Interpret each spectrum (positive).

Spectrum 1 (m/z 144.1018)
(69.0700,24.3) C5H9+ loss of C2H5NO2; (70.0651,40.9) C4H8N+ loss of C3H6O2; (84.0445,17.3) C4H6NO+ loss of C3H8O; (84.9595,38.8); (88.0392,100.0) C3H6NO2+ loss of C4H8; (98.0598,83.4) C5H8NO+ loss of C2H6O; (98.0965,81.0) C6H12N+ loss of CH2O2; (116.1072,20.8) C6H14NO+ loss of CO; (116.9717,28.9); (144.1015,30.6) C7H14NO2+ (precursor)
Assignment: Ion formula C7H14NO2+; adduct and structure open. Confidence 0.99. RT 1.2 min.

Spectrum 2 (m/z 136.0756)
(53.9393,10.7); (55.9346,18.4); (72.9371,10.4); (105.0699,18.0); (108.0439,9.8) C6H6NO+ loss of C2H4; (118.0650,87.6) C8H8N+ loss of H2O; (119.0352,12.7); (119.0488,12.3) C8H7O+ loss of NH3; (126.9552,9.2); (136.0754,100.0) C8H10NO+ (precursor)
Assignment: Ion formula C8H10NO+; adduct and structure open. Confidence 1.00. RT 1.2 min.

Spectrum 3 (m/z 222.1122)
(58.0653,59.2) C3H8N+; (59.0730,9.4); (91.0651,9.4); (91.0698,6.9); (118.0415,23.1) C8H6O+•; (119.0491,56.5) C8H7O+; (135.0440,46.1) C8H7O2+ loss of C4H9NO; (163.0389,18.8) C9H7O3+ loss of C3H9N; (178.1224,36.5) C11H16NO+ loss of CO2; (222.1116,100.0) C12H16NO3+ (precursor)
Assignment: Ion formula C12H16NO3+; adduct and structure open. Confidence 1.00. RT 1.2 min.

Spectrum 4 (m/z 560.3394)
(84.0444,13.9) C4H6NO+; (84.0807,100.0) C5H10N+; (86.0964,10.4) C5H12N+; (101.1075,8.5) C5H13N2+; (129.1019,44.6) C6H13N2O+; (179.1499,7.3) C6H19N4O2+; (210.0803,6.8); (402.4329,8.0); (560.3405,57.3) C24H46N7O8+ (precursor)
Assignment: C24H46N7O8+; most likely C24H45N7O8 as [M+H]+. No structure assigned. Confidence 0.95. RT 1.2 min.
Possible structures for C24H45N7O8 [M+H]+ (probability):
- 0.04 CC(C)CC(NC(=O)C(C)NC(=O)C(CCC(N)=O)NC(=O)C(N)CCCCN)C(=O)NC(C(=O)O)C(C)O (in silico)
- 0.04 CC(C)CC(NC(=O)C(CCC(N)=O)NC(=O)C(N)CCCCN)C(=O)NC(C)C(=O)NC(C(=O)O)C(C)O (in silico)
- 0.03 CCC(C)C(NC(=O)C(C)NC(=O)C(CCC(N)=O)NC(=O)C(N)CCCCN)C(=O)NC(C(=O)O)C(C)O (in silico)
- 0.89 not listed

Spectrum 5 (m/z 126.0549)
(53.0388,6.9) C4H5+ loss of C2H3NO2; (56.0497,5.2) C3H6N+ loss of C3H2O2; (70.0652,7.2) C4H8N+ loss of C2O2; (80.0492,15.7) C5H6N+ loss of CH2O2; (84.0442,23.9) C4H6NO+ loss of C2H2O; (84.0806,5.1); (84.9597,8.9); (98.0599,12.6) C5H8NO+ loss of CO; (108.0443,61.0) C6H6NO+ loss of H2O; (126.0549,100.0) C6H8NO2+ (precursor)
Assignment: C6H8NO2+; most likely C6H7NO2 as [M+H]+. No structure assigned. Confidence 0.94. RT 1.2 min.
Possible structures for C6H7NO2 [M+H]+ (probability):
- 0.13 4-Aminocatechol, Nc1ccc(O)c(O)c1
- 0.03 3-aminobenzene-1,2-diol, Nc1cccc(O)c1O
- 0.03 4-aminobenzene-1,3-diol, Nc1ccc(O)cc1O
- 0.81 not listed

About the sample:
Species: Mus musculus
Mass spectrometer: Q Exactive
Study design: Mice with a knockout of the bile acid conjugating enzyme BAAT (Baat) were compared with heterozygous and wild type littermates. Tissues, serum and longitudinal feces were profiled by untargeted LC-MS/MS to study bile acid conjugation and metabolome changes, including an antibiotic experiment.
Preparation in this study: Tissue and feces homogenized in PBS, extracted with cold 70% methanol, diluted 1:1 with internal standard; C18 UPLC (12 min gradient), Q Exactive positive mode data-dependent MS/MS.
Extract: 70% methanol
Material: gallbladder
Project: BAAT knockout mouse metabolome
